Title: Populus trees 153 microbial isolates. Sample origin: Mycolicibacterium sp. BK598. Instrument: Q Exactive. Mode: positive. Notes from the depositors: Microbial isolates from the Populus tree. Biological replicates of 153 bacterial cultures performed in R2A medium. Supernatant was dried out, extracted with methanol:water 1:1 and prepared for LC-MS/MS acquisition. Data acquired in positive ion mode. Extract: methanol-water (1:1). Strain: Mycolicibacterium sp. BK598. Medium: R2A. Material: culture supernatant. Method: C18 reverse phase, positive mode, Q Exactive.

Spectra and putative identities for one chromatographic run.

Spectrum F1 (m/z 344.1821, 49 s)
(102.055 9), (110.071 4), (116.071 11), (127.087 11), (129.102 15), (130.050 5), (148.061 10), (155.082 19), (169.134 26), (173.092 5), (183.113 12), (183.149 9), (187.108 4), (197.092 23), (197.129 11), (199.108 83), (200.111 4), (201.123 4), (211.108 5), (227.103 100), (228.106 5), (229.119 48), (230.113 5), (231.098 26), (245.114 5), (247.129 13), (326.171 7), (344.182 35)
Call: Ion C15H26N3O6+, likely [M+H]+ of C15H25N3O6; structure open.
Chance of each structure for C15H25N3O6 [M+H]+: Pro-Glu-Val, CC(C)C(NC(=O)C(CCC(=O)O)NC(=O)C1CCCN1)C(=O)O: 43%; other: 57%
Peak formulas, by exact mass: 102.055 = C4H8NO2+; 110.071 = C5H8N3+; 116.071 = C5H10NO2+; 127.087 = C6H11N2O+; 130.050 = C5H8NO3+; 148.061 = C5H10NO4+; 155.082 = C7H11N2O2+; 169.134 = C9H17N2O+; 173.092 = C7H13N2O3+; 183.113 = C9H15N2O2+; 183.149 = C10H19N2O+; 197.092 = C9H13N2O3+; 197.129 = C10H17N2O2+; 199.108 = C9H15N2O3+; 201.123 = C9H17N2O3+; 211.108 = C10H15N2O3+; 227.103 = C10H15N2O4+; 229.119 = C10H17N2O4+; 230.113 = C9H16N3O4+; 231.098 = C9H15N2O5+; 245.114 = C10H17N2O5+; 247.129 = C10H19N2O5+; 326.171 = C15H24N3O5+; 344.182 = C15H26N3O6+ precursor

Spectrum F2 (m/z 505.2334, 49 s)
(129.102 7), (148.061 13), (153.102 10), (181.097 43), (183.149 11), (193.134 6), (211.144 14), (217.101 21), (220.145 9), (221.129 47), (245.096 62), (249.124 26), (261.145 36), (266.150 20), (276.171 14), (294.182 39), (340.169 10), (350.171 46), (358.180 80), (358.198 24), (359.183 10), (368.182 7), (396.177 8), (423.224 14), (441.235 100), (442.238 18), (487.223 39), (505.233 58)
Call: Ion C21H37N4O8S+, likely [M+H]+ of C21H36N4O8S; structure open.
Peak formulas, by exact mass: 148.061 = C5H10NO4+; 153.102 = C8H13N2O+; 181.097 = C9H13N2O2+; 183.149 = C10H19N2O+; 193.134 = C11H17N2O+; 211.144 = C11H19N2O2+; 220.145 = C12H18N3O+; 221.129 = C12H17N2O2+; 249.124 = C13H17N2O3+; 261.145 = C11H21N2O5+; 266.150 = C13H20N3O3+; 276.171 = C15H22N3O2+; 294.182 = C15H24N3O3+; 340.169 = C16H26N3O3S+; 350.171 = C17H24N3O5+; 358.180 = C16H28N3O4S+; 358.198 = C16H28N3O6+; 368.182 = C17H26N3O6+; 396.177 = C18H26N3O7+; 423.224 = C20H31N4O6+; 441.235 = C20H33N4O7+; 487.223 = C21H35N4O7S+; 505.233 = C21H37N4O8S+ precursor

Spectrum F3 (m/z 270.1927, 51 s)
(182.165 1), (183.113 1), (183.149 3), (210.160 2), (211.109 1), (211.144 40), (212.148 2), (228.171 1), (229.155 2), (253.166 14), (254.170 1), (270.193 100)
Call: Ion C12H24N5O2+, likely [M+H]+ of C12H23N5O2; structure open.
Chance of each structure for C12H23N5O2 [M+H]+: cyclo(L-Leu-Arg), CC(C)CC1NC(=O)C(CCCNC(=N)N)NC1=O: 42%; CCC(C)C1NC(=O)C(CCCNC(=N)N)NC1=O (in silico): 4%; other: 54%
Peak formulas, by exact mass: 183.149 = C10H19N2O+; 210.160 = C11H20N3O+; 211.144 = C11H19N2O2+; 253.166 = C12H21N4O2+; 270.193 = C12H24N5O2+ precursor

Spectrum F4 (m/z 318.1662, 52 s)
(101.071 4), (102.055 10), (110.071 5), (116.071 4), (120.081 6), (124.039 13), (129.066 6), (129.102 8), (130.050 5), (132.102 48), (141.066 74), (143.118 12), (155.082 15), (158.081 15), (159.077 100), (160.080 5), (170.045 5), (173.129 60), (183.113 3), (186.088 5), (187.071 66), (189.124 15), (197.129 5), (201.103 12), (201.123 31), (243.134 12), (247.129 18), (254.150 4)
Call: Ion C13H24N3O6+, likely [M+H]+ of C13H23N3O6; structure open.
Peak formulas, by exact mass: 101.071 = C4H9N2O+; 102.055 = C4H8NO2+; 110.071 = C5H8N3+; 124.039 = C6H6NO2+; 129.066 = C5H9N2O2+; 130.050 = C5H8NO3+; 132.102 = C6H14NO2+; 141.066 = C6H9N2O2+; 143.118 = C7H15N2O+; 155.082 = C7H11N2O2+; 158.081 = C7H12NO3+; 159.077 = C6H11N2O3+; 170.045 = C7H8NO4+; 173.129 = C8H17N2O2+; 186.088 = C7H12N3O3+; 187.071 = C7H11N2O4+; 189.124 = C8H17N2O3+; 197.129 = C10H17N2O2+; 201.103 = C12H13N2O+; 201.123 = C9H17N2O3+; 243.134 = C11H19N2O4+; 247.129 = C10H19N2O5+; 254.150 = C12H20N3O3+

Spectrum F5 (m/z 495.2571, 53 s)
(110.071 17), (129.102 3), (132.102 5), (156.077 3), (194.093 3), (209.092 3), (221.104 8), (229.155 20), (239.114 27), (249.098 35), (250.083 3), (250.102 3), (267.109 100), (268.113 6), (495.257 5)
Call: Composition C22H35N6O7+; not identified further.
Peak formulas, by exact mass: 110.071 = C5H8N3+; 132.102 = C6H14NO2+; 221.104 = C10H13N4O2+; 229.155 = C11H21N2O3+; 239.114 = C10H15N4O3+; 249.098 = C11H13N4O3+; 267.109 = C11H15N4O4+; 495.257 = C22H35N6O7+ precursor

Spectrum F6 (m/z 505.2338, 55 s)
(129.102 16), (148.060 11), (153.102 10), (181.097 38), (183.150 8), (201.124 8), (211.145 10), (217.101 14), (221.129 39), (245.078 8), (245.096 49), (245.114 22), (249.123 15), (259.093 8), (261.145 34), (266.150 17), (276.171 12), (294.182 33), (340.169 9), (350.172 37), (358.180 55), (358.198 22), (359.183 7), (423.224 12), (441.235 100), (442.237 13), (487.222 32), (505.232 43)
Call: Ion C21H37N4O8S+, likely [M+H]+ of C21H36N4O8S; structure open. Likely class: Polypeptides.
Peak formulas, by exact mass: 148.060 = C5H10NO4+; 153.102 = C8H13N2O+; 181.097 = C9H13N2O2+; 183.150 = C10H19N2O+; 201.124 = C9H17N2O3+; 211.145 = C11H19N2O2+; 221.129 = C12H17N2O2+; 245.078 = C9H13N2O6+; 245.114 = C10H17N2O5+; 249.123 = C13H17N2O3+; 259.093 = C10H15N2O6+; 261.145 = C11H21N2O5+; 266.150 = C13H20N3O3+; 276.171 = C15H22N3O2+; 294.182 = C15H24N3O3+; 340.169 = C16H26N3O3S+; 350.172 = C17H24N3O5+; 358.180 = C16H28N3O4S+; 358.198 = C16H28N3O6+; 423.224 = C20H31N4O6+; 441.235 = C20H33N4O7+; 487.222 = C21H35N4O7S+; 505.232 = C21H37N4O8S+ precursor

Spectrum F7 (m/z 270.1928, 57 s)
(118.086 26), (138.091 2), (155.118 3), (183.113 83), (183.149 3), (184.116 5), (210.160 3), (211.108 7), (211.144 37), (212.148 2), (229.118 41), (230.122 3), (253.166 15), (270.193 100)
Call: Ion C12H24N5O2+, likely [M+H]+ of C12H23N5O2; structure open.
Chance of each structure for C12H23N5O2 [M+H]+: cyclo(L-Leu-Arg), CC(C)CC1NC(=O)C(CCCNC(=N)N)NC1=O: 50%; CCC(C)C1NC(=O)C(CCCNC(=N)N)NC1=O (in silico): 6%; other: 44%
Peak formulas, by exact mass: 118.086 = C5H12NO2+; 183.113 = C9H15N2O2+; 211.144 = C11H19N2O2+; 253.166 = C12H21N4O2+; 270.193 = C12H24N5O2+ precursor

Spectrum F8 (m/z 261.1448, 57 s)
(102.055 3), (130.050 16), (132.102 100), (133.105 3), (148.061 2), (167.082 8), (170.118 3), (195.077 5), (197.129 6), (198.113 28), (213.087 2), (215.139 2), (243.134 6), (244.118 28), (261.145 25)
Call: Composition C11H21N2O5+; not identified further.
Peak formulas, by exact mass: 130.050 = C5H8NO3+; 132.102 = C6H14NO2+; 167.082 = C8H11N2O2+; 195.077 = C9H11N2O3+; 197.129 = C10H17N2O2+; 198.113 = C10H16NO3+; 243.134 = C11H19N2O4+; 244.118 = C11H18NO5+; 261.145 = C11H21N2O5+ precursor

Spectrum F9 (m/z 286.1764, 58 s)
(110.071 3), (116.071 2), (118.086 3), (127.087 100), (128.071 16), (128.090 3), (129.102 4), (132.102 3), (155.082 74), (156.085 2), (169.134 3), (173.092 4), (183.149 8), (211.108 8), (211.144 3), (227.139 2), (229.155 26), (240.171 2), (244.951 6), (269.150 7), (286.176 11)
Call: Ion C13H24N3O4+, likely [M+H]+ of C13H23N3O4; structure open.
Chance of each structure for C13H23N3O4 [M+H]+: Gly-Pro-Ile, CCC(C)C(NC(=O)C1CCCN1C(=O)CN)C(=O)O: 20%; Gly-Pro-Leu, CC(C)CC(NC(=O)C1CCCN1C(=O)CN)C(=O)O: 17%; other: 63%
Peak formulas, by exact mass: 127.087 = C6H11N2O+; 128.071 = C6H10NO2+; 155.082 = C7H11N2O2+; 183.149 = C10H19N2O+; 211.108 = C10H15N2O3+; 229.155 = C11H21N2O3+; 269.150 = C13H21N2O4+; 286.176 = C13H24N3O4+ precursor

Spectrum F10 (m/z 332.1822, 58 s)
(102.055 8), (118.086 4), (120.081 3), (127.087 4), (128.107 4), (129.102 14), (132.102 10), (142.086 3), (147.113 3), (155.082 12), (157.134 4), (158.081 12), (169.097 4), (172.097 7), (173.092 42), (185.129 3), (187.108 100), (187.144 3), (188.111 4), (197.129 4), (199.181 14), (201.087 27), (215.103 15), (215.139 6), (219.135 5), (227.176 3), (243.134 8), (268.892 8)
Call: Ion C14H26N3O6+, likely [M+H]+ of C14H25N3O6; structure open.
Peak formulas, by exact mass: 102.055 = C4H8NO2+; 118.086 = C5H12NO2+; 128.107 = C7H14NO+; 132.102 = C6H14NO2+; 155.082 = C7H11N2O2+; 157.134 = C8H17N2O+; 158.081 = C7H12NO3+; 169.097 = C8H13N2O2+; 172.097 = C8H14NO3+; 173.092 = C7H13N2O3+; 187.108 = C8H15N2O3+; 197.129 = C10H17N2O2+; 199.181 = C11H23N2O+; 201.087 = C8H13N2O4+; 215.103 = C9H15N2O4+; 215.139 = C10H19N2O3+; 219.135 = C9H19N2O4+; 243.134 = C11H19N2O4+

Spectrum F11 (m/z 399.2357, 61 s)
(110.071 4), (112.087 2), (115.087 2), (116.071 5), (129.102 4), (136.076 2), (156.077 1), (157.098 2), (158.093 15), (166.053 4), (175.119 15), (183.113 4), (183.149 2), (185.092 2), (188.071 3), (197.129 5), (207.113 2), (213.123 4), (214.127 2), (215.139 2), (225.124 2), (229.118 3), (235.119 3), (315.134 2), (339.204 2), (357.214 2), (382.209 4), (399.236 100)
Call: Tentative composition C17H31N6O5+.
Peak formulas, by exact mass: 110.071 = C5H8N3+; 112.087 = C5H10N3+; 115.087 = C5H11N2O+; 116.071 = C5H10NO2+; 136.076 = C8H10NO+; 156.077 = C6H10N3O2+; 157.098 = C7H13N2O2+; 158.093 = C6H12N3O2+; 166.053 = C11H6N2+•; 175.119 = C6H15N4O2+; 183.113 = C9H15N2O2+; 183.149 = C10H19N2O+; 185.092 = C8H13N2O3+; 188.071 = C11H10NO2+; 197.129 = C10H17N2O2+; 207.113 = C11H15N2O2+; 213.123 = C10H17N2O3+; 215.139 = C10H19N2O3+; 225.124 = C11H17N2O3+; 229.118 = C10H17N2O4+; 235.119 = C11H15N4O2+; 339.204 = C16H27N4O4+; 357.214 = C16H29N4O5+; 382.209 = C17H28N5O5+; 399.236 = C17H31N6O5+ precursor

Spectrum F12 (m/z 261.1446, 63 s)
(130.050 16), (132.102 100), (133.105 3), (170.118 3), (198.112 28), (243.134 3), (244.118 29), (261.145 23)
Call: Composition C11H21N2O5+; not identified further. May be an in-source fragment.
Peak formulas, by exact mass: 130.050 = C5H8NO3+; 132.102 = C6H14NO2+; 198.112 = C10H16NO3+; 244.118 = C11H18NO5+; 261.145 = C11H21N2O5+ precursor

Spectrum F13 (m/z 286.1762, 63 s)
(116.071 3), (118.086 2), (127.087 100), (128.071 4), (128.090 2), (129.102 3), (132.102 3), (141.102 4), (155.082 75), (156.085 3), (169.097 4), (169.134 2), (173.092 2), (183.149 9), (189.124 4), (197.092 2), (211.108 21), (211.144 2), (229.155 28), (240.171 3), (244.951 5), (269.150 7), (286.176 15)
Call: Ion C13H24N3O4+, likely [M+H]+ of C13H23N3O4; structure open.
Chance of each structure for C13H23N3O4 [M+H]+: Gly-Pro-Ile, CCC(C)C(NC(=O)C1CCCN1C(=O)CN)C(=O)O: 20%; Gly-Pro-Leu, CC(C)CC(NC(=O)C1CCCN1C(=O)CN)C(=O)O: 17%; other: 63%
Peak formulas, by exact mass: 127.087 = C6H11N2O+; 155.082 = C7H11N2O2+; 183.149 = C10H19N2O+; 211.108 = C10H15N2O3+; 229.155 = C11H21N2O3+; 269.150 = C13H21N2O4+; 286.176 = C13H24N3O4+ precursor

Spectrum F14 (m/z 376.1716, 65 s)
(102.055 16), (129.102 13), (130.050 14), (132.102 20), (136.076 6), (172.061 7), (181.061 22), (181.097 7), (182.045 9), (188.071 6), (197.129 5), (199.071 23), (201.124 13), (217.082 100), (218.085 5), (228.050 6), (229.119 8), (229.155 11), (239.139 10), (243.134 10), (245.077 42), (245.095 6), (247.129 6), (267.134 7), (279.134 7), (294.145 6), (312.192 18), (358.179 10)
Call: Ion C15H26N3O8+, likely [M+H]+ of C15H25N3O8; structure open.
Peak formulas, by exact mass: 102.055 = C4H8NO2+; 130.050 = C5H8NO3+; 132.102 = C6H14NO2+; 136.076 = C8H10NO+; 172.061 = C7H10NO4+; 181.061 = C8H9N2O3+; 181.097 = C9H13N2O2+; 182.045 = C8H8NO4+; 188.071 = C11H10NO2+; 197.129 = C10H17N2O2+; 199.071 = C8H11N2O4+; 201.124 = C9H17N2O3+; 217.082 = C8H13N2O5+; 228.050 = C9H10NO6+; 229.119 = C10H17N2O4+; 229.155 = C11H21N2O3+; 239.139 = C12H19N2O3+; 243.134 = C11H19N2O4+; 245.077 = C9H13N2O6+; 247.129 = C10H19N2O5+; 267.134 = C13H19N2O4+; 279.134 = C14H19N2O4+; 294.145 = C14H20N3O4+

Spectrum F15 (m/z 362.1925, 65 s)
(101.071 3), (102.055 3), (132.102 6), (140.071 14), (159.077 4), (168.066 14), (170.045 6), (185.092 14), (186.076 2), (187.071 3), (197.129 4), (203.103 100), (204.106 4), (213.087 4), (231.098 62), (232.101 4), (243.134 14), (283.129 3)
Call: Ion C15H28N3O7+, likely [M+H]+ of C15H27N3O7; structure open.
Peak formulas, by exact mass: 132.102 = C6H14NO2+; 140.071 = C7H10NO2+; 159.077 = C6H11N2O3+; 168.066 = C8H10NO3+; 170.045 = C7H8NO4+; 185.092 = C8H13N2O3+; 197.129 = C10H17N2O2+; 203.103 = C8H15N2O4+; 213.087 = C9H13N2O4+; 231.098 = C9H15N2O5+; 243.134 = C11H19N2O4+

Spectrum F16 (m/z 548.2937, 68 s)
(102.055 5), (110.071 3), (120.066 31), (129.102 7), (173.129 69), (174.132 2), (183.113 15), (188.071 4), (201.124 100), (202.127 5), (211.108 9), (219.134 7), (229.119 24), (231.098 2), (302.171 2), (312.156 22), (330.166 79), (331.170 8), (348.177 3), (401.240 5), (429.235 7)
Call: Ion C23H42N5O10+, likely [M+H]+ of C23H41N5O10; structure open.
Chance of each structure for C23H41N5O10 [M+H]+: CC(C)C(NC(=O)C(CCC(=O)O)NC(=O)C(NC(=O)C(N)C(C)O)C(C)C)C(=O)NC(C(=O)O)C(C)O (in silico): 11%; other: 89%
Peak formulas, by exact mass: 102.055 = C4H8NO2+; 173.129 = C8H17N2O2+; 183.113 = C9H15N2O2+; 188.071 = C11H10NO2+; 201.124 = C9H17N2O3+; 211.108 = C10H15N2O3+; 219.134 = C9H19N2O4+; 229.119 = C10H17N2O4+; 312.156 = C14H22N3O5+; 330.166 = C14H24N3O6+; 401.240 = C18H33N4O6+; 429.235 = C19H33N4O7+

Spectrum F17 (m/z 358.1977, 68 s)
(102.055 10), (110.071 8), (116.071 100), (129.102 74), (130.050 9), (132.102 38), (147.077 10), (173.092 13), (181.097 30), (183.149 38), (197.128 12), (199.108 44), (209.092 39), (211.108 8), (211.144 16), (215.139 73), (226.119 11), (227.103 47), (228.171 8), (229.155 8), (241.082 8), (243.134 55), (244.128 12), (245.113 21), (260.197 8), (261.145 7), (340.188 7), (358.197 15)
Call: Ion C16H28N3O6+, likely [M+H]+ of C16H27N3O6; structure open.
Peak formulas, by exact mass: 102.055 = C4H8NO2+; 110.071 = C5H8N3+; 116.071 = C5H10NO2+; 130.050 = C5H8NO3+; 132.102 = C6H14NO2+; 147.077 = C5H11N2O3+; 173.092 = C7H13N2O3+; 181.097 = C9H13N2O2+; 183.149 = C10H19N2O+; 197.128 = C10H17N2O2+; 199.108 = C9H15N2O3+; 209.092 = C10H13N2O3+; 211.108 = C10H15N2O3+; 211.144 = C11H19N2O2+; 215.139 = C10H19N2O3+; 226.119 = C10H16N3O3+; 227.103 = C10H15N2O4+; 228.171 = C11H22N3O2+; 229.155 = C11H21N2O3+; 241.082 = C10H13N2O5+; 243.134 = C11H19N2O4+; 245.113 = C10H17N2O5+; 260.197 = C12H26N3O3+; 261.145 = C11H21N2O5+; 340.188 = C16H26N3O5+; 358.197 = C16H28N3O6+ precursor

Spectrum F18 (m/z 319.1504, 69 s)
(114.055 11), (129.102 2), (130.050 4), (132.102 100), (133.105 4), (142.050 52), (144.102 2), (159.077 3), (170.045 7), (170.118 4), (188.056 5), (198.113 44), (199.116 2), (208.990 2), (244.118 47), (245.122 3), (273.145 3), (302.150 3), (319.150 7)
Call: Ion C13H23N2O7+, likely [M+H]+ of C13H22N2O7; structure open.
Peak formulas, by exact mass: 114.055 = C5H8NO2+; 132.102 = C6H14NO2+; 142.050 = C6H8NO3+; 170.045 = C7H8NO4+; 188.056 = C7H10NO5+; 198.113 = C10H16NO3+; 244.118 = C11H18NO5+; 319.150 = C13H23N2O7+ precursor

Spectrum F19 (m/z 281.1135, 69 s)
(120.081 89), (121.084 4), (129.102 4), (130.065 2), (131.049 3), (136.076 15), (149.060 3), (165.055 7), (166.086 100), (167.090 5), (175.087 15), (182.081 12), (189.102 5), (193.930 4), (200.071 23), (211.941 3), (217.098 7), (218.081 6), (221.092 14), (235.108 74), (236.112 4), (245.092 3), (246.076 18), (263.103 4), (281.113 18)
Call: Level 2: Asp-Phe | C13H16N2O5 | [M+H]+ | NC(CC(=O)O)C(O)=NC(Cc1ccccc1)C(=O)O.
Peak formulas, by exact mass: 130.065 = C9H8N+; 131.049 = C9H7O+; 149.060 = C9H9O2+ (*C(Cc1ccccc1)C(=O)O); 166.086 = C9H12NO2+; 175.087 = C10H11N2O+; 189.102 = C11H13N2O+; 200.071 = C12H10NO2+; 217.098 = C12H13N2O2+; 218.081 = C12H12NO3+; 221.092 = C11H13N2O3+ (*C(N)C(O)=NC(Cc1ccccc1)C(=O)O); 235.108 = C12H15N2O3+; 245.092 = C13H13N2O3+; 246.076 = C13H12NO4+; 263.103 = C13H15N2O4+; 281.113 = C13H17N2O5+ precursor

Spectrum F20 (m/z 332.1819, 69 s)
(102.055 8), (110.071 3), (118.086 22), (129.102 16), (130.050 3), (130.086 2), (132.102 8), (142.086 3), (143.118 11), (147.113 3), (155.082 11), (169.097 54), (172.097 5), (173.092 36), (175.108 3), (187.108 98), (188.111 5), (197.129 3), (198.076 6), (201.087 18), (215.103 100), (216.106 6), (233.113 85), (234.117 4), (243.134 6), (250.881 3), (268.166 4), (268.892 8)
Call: Ion C14H26N3O6+, likely [M+H]+ of C14H25N3O6; structure open.
Peak formulas, by exact mass: 102.055 = C4H8NO2+; 118.086 = C5H12NO2+; 132.102 = C6H14NO2+; 143.118 = C7H15N2O+; 155.082 = C7H11N2O2+; 169.097 = C8H13N2O2+; 172.097 = C8H14NO3+; 173.092 = C7H13N2O3+; 187.108 = C8H15N2O3+; 198.076 = C9H12NO4+; 201.087 = C8H13N2O4+; 215.103 = C9H15N2O4+; 233.113 = C9H17N2O5+; 243.134 = C11H19N2O4+

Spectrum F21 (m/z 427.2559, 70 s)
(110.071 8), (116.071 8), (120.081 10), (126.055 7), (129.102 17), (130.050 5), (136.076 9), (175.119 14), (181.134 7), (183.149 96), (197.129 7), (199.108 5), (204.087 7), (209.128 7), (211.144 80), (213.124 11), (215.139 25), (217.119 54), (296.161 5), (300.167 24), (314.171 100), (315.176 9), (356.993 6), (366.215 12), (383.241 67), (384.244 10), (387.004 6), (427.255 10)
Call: Ion C20H35N4O6+, likely [M+H]+ of C20H34N4O6; structure open.
Peak formulas, by exact mass: 110.071 = C5H8N3+; 116.071 = C5H10NO2+; 126.055 = C6H8NO2+; 130.050 = C5H8NO3+; 136.076 = C8H10NO+; 175.119 = C6H15N4O2+; 181.134 = C10H17N2O+; 183.149 = C10H19N2O+; 197.129 = C10H17N2O2+; 199.108 = C9H15N2O3+; 204.087 = C8H14NO5+; 209.128 = C11H17N2O2+; 211.144 = C11H19N2O2+; 213.124 = C10H17N2O3+; 215.139 = C10H19N2O3+; 217.119 = C9H17N2O4+; 296.161 = C14H22N3O4+; 314.171 = C14H24N3O5+; 366.215 = C19H30N2O5+•; 383.241 = C19H33N3O5+•; 427.255 = C20H35N4O6+ precursor

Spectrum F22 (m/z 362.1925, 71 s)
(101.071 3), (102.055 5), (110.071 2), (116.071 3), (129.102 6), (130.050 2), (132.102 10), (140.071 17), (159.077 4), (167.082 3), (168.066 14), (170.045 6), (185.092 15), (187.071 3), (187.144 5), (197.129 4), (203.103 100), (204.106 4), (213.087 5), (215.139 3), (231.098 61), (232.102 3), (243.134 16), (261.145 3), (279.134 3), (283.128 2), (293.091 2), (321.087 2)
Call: Ion C15H28N3O7+, likely [M+H]+ of C15H27N3O7; structure open.
Peak formulas, by exact mass: 102.055 = C4H8NO2+; 132.102 = C6H14NO2+; 140.071 = C7H10NO2+; 168.066 = C8H10NO3+; 170.045 = C7H8NO4+; 185.092 = C8H13N2O3+; 187.144 = C9H19N2O2+; 203.103 = C8H15N2O4+; 213.087 = C9H13N2O4+; 231.098 = C9H15N2O5+; 243.134 = C11H19N2O4+
